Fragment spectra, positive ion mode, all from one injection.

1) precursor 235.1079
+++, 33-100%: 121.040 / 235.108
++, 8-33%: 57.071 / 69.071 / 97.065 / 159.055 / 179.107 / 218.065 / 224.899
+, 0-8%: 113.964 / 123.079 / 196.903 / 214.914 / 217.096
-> Likely formula C12H14N2O3 ([M+H]+, ion C12H15N2O3+). Likely class: Pyridines and derivatives. Estimated probability 0.92. RT = 115 s.
Peaks: 235.108 C12H15N2O3+ precursor | 179.107 C11H15O2+ (CN2O lost) | 159.055 C9H7N2O+ (C3H8O2 lost) | 121.040 C6H5N2O+ | 97.065 C6H9O+ | 69.071 C5H9+ | 57.071 C4H9+

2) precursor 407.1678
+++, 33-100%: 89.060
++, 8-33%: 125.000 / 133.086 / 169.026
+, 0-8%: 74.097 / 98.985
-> Likely formula C14H31O11P ([M+H]+, ion C14H32O11P+). Likely class: Organic phosphoric acids and derivatives. Estimated probability 0.97. RT = 115 s.
Possible structures for C14H31O11P [M+H]+ (probability): 0.20 O=P(O)(O)OCCOCCOCCOCCOCCOCCOCCO (in silico) | 0.80 something else
Peaks: 169.026 C4H10O5P+ | 133.086 C6H13O3+ | 125.000 C2H6O4P+ | 98.985 H4O4P+ | 89.060 C4H9O2+

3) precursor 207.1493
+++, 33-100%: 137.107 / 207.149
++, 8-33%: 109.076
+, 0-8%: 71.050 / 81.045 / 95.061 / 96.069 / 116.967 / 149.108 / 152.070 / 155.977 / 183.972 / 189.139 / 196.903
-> The ion is C12H19N2O+. Estimated probability 0.94. RT = 117 s.
Peaks: 207.149 C12H19N2O+ precursor | 189.139 C12H17N2+ (H2O lost) | 149.108 C9H13N2+ (C3H6O lost) | 137.107 C8H13N2+ (C4H6O lost) | 109.076 C6H9N2+ (C6H10O lost) | 95.061 C5H7N2+ | 81.045 C4H5N2+ | 71.050 C4H7O+

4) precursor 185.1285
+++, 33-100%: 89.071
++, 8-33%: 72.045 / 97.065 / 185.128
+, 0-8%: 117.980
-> The ion is C9H17N2O2+. Estimated probability 0.99. RT = 129 s.
Peaks: 185.128 C9H17N2O2+ precursor | 97.065 C6H9O+ (C3H8N2O lost) | 89.071 C3H9N2O+ (C6H8O lost) | 72.045 C3H6NO+

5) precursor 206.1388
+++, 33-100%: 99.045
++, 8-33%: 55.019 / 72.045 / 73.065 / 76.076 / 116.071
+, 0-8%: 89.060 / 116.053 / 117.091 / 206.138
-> The ion is C9H20NO4+. Estimated probability 1.00. RT = 130 s.
Peaks: 206.138 C9H20NO4+ precursor | 117.091 C6H13O2+ (C3H7NO2 lost) | 99.045 C5H7O2+ | 89.060 C4H9O2+ | 73.065 C4H9O+ | 55.019 C3H3O+

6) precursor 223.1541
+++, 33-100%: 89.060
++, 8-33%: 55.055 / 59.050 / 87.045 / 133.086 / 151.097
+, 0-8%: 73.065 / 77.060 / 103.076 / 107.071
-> Likely formula C10H22O5 ([M+H]+, ion C10H23O5+). Likely class: Organooxygen compounds. Estimated probability 0.96. RT = 131 s.
Peaks: 151.097 C6H15O4+ (C4H8O lost) | 133.086 C6H13O3+ (C4H10O2 lost) | 107.071 C4H11O3+ | 103.076 C5H11O2+ | 89.060 C4H9O2+ | 87.045 C4H7O2+ | 73.065 C4H9O+ | 59.050 C3H7O+ | 55.055 C4H7+

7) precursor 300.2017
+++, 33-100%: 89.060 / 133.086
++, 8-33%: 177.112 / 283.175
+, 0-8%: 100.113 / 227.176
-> Hexaethylene glycol, OCCOCCOCCOCCOCCOCCO; C12H26O7, [M+NH4]+. No standard was run. Likely class: Organooxygen compounds. Estimated probability 0.94. RT = 131 s.
Possible structures for C12H26O7 [M+NH4]+ (probability): 0.94 Hexaethylene glycol, OCCOCCOCCOCCOCCOCCO | 0.06 something else
Peaks: 283.175 C12H27O7+ (NH3 lost) | 133.086 C6H13O3+ (piece *CCOCCOCCO) | 89.060 C4H9O2+ (piece *CCOCCO)

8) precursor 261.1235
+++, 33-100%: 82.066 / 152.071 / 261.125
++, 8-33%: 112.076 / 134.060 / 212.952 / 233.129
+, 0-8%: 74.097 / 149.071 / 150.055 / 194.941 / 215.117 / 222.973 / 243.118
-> The ion is C14H17N2O3+. Estimated probability 0.99. RT = 132 s.
Peaks: 261.125 C14H17N2O3+ precursor | 233.129 C13H17N2O2+ (CO lost) | 152.071 C8H10NO2+ | 150.055 C8H8NO2+ | 149.071 C8H9N2O+ | 134.060 C8H8NO+ | 112.076 C6H10NO+ | 82.066 C5H8N+ | 74.097 C4H12N+

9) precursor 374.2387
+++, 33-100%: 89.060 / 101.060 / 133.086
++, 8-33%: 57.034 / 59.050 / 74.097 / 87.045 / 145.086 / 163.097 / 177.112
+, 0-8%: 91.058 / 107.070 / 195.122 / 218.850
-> The ion is C15H36NO9+. Likely class: Glycerolipids. Estimated probability 1.00. RT = 132 s.
Peaks: 177.112 C8H17O4+ | 163.097 C7H15O4+ | 145.086 C7H13O3+ | 133.086 C6H13O3+ | 107.070 C4H11O3+ | 101.060 C5H9O2+ | 89.060 C4H9O2+ | 87.045 C4H7O2+ | 59.050 C3H7O+ | 57.034 C3H5O+

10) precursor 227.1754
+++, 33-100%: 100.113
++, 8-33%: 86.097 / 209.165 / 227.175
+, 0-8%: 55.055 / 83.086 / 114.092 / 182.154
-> The ion is C12H23N2O2+. Estimated probability 0.99. RT = 135 s.
Peaks: 227.175 C12H23N2O2+ precursor | 209.165 C12H21N2O+ (H2O lost) | 100.113 C6H14N+ | 86.097 C5H12N+ | 83.086 C6H11+ | 55.055 C4H7+

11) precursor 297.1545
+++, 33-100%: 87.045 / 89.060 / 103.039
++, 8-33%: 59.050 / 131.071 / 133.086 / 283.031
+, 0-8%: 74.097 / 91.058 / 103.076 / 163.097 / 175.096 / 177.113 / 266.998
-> Likely formula C12H24O8 ([M+H]+, ion C12H25O8+). Estimated probability 0.97. RT = 136 s.
Peaks: 177.113 C8H17O4+ | 175.096 C8H15O4+ | 133.086 C6H13O3+ | 131.071 C6H11O3+ | 103.076 C5H11O2+ | 103.039 C4H7O3+ | 89.060 C4H9O2+ | 87.045 C4H7O2+ | 59.050 C3H7O+

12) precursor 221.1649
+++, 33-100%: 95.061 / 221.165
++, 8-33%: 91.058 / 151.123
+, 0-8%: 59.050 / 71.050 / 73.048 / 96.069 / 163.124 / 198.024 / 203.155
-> Likely formula C13H20N2O ([M+H]+, ion C13H21N2O+). Estimated probability 0.87. RT = 138 s.
Peaks: 221.165 C13H21N2O+ precursor | 163.124 C10H15N2+ (C3H6O lost) | 151.123 C9H15N2+ (C4H6O lost) | 95.061 C5H7N2+ | 71.050 C4H7O+

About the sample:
MS platform: Q Exactive HF
Preparation in this study: Culture supernatant extracted by solid phase extraction (PPL); untargeted LC-MS/MS on Q Exactive HF.
Sample metadata: extract: solid phase extraction (PPL); run type: medium control
Project: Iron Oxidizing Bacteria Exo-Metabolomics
